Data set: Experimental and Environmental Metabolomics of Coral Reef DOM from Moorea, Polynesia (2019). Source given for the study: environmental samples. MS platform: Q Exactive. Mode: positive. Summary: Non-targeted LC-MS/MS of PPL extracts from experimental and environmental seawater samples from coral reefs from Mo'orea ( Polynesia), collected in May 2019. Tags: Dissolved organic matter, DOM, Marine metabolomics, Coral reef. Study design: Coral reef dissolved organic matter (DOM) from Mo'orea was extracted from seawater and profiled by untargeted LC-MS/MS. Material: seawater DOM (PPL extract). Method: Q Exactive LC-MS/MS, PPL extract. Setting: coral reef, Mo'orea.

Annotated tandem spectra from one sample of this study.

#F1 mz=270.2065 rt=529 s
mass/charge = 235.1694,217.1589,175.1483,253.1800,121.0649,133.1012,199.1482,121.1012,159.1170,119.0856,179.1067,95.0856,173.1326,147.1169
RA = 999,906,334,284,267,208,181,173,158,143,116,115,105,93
annotation = C15H23O2+ loss of H2O + NH3,C15H21O+ loss of 2 H2O + NH3,C13H19+ loss of C2H9NO3,C15H25O3+ loss of NH3,C8H9O+ loss of C7H19NO2,C10H13+ loss of C5H15NO3,C15H19+ loss of H9NO3,C9H13+ loss of C6H15NO3,C12H15+ loss of C3H13NO3,C9H11+ loss of C6H17NO3,-,C7H11+ loss of C8H17NO3,C13H17+ loss of C2H11NO3,C11H15+ loss of C4H13NO3
Interpretation: Ion C15H28NO3+, likely [M+NH4]+ of C15H24O3; structure open.

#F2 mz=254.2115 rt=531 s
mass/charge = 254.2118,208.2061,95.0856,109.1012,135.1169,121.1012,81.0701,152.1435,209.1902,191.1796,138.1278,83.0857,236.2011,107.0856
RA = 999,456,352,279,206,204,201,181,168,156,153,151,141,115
annotation = precursor,C14H26N+ loss of CH2O2,C7H11+ loss of C8H17NO2,C8H13+ loss of C7H15NO2,C10H15+ loss of C5H13NO2,C9H13+ loss of C6H15NO2,C6H9+ loss of C9H19NO2,C10H18N+ loss of C5H10O2,C14H25O+ loss of CH3NO,C14H23+ loss of CH5NO2,C9H16N+ loss of C6H12O2,C6H11+ loss of C9H17NO2,C15H26NO+ loss of H2O,C8H11+ loss of C7H17NO2
Interpretation: Ion formula C15H28NO2+; adduct and structure open.

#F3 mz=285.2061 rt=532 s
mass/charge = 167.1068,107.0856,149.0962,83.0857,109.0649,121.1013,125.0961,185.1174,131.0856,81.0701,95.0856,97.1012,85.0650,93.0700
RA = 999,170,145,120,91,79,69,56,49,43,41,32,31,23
annotation = C10H15O2+ loss of C6H14O2,C8H11+ loss of C8H18O4,C10H13O+ loss of C6H16O3,C6H11+,C7H9O+ loss of C9H20O3,C9H13+ loss of C7H16O4,C8H13O+ loss of C8H16O3,C10H17O3+ loss of C6H12O,C10H11+ loss of C6H18O4,C6H9+,C7H11+ loss of C9H18O4,-,-,-
Interpretation: Ion formula C16H29O4+; adduct and structure open.

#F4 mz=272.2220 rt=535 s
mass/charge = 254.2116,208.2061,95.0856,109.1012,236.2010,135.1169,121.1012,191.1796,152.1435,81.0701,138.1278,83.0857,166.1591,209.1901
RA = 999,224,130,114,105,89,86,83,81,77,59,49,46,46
annotation = C15H28NO2+ loss of H2O,C14H26N+ loss of CH2O2 + H2O,C7H11+ loss of C8H19NO3,C8H13+ loss of C7H17NO3,C15H26NO+ loss of 2 H2O,C10H15+ loss of C5H15NO3,C9H13+ loss of C6H17NO3,C14H23+ loss of CH7NO3,C10H18N+ loss of C5H12O3,C6H9+ loss of C9H21NO3,C9H16N+ loss of C6H14O3,C6H11+ loss of C9H19NO3,C11H20N+ loss of C4H10O3,C14H25O+ loss of CH5NO2
Interpretation: Ion C15H30NO3+, likely [M+H]+ of C15H29NO3; structure open.
Structure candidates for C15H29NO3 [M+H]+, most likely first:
15-amino-15-oxopentadecanoic acid, NC(=O)CCCCCCCCCCCCCC(=O)O (in silico), p=16%
none of these, p=84%

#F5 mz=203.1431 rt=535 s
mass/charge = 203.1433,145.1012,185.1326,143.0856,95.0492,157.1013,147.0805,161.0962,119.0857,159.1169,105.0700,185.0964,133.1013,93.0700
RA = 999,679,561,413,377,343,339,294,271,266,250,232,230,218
annotation = precursor,C11H13+ loss of C3H6O,C14H17+ loss of H2O,C11H11+ loss of C3H8O,C6H7O+ loss of C8H12,C12H13+ loss of C2H6O,C10H11O+ loss of C4H8,C11H13O+ loss of C3H6,C9H11+ loss of C5H8O,C12H15+ loss of C2H4O,C8H9+ loss of C6H10O,-,C10H13+ loss of C4H6O,C7H9+ loss of C7H10O
Interpretation: Ion formula C14H19O+; adduct and structure open.

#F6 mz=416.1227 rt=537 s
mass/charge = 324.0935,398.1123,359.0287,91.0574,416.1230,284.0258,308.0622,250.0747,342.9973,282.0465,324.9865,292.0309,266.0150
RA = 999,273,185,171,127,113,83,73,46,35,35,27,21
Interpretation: Unassigned.

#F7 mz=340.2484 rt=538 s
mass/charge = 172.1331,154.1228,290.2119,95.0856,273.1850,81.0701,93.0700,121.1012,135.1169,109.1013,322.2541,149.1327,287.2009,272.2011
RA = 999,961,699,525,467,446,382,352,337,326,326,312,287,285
annotation = C9H18NO2+ loss of C10H16O2,C9H16NO+ loss of C10H18O3,C18H28NO2+ loss of CH6O2,C7H11+,C18H25O2+ loss of CH9NO2,C6H9+,C7H9+,C9H13+,C10H15+,C8H13+,-,C11H17+ loss of C8H17NO4,C19H27O2+ loss of 2 H2O + NH3,C18H26NO+ loss of CH8O3
Interpretation: Ion formula C19H34NO4+; adduct and structure open.

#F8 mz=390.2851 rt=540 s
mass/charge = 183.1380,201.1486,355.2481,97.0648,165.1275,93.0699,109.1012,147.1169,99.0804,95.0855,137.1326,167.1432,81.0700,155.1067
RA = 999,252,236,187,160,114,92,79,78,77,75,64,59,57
annotation = C11H19O2+,C11H21O3+ loss of C9H19NO3,C20H35O5+ loss of H2O + NH3,C6H9O+,C11H17O+,C7H9+,C8H13+,C11H15+,C6H11O+,C7H11+,C10H17+,C11H19O+,C6H9+,C9H15O2+
Interpretation: Ion C20H40NO6+, likely [M+NH4]+ of C20H36O6; structure open.
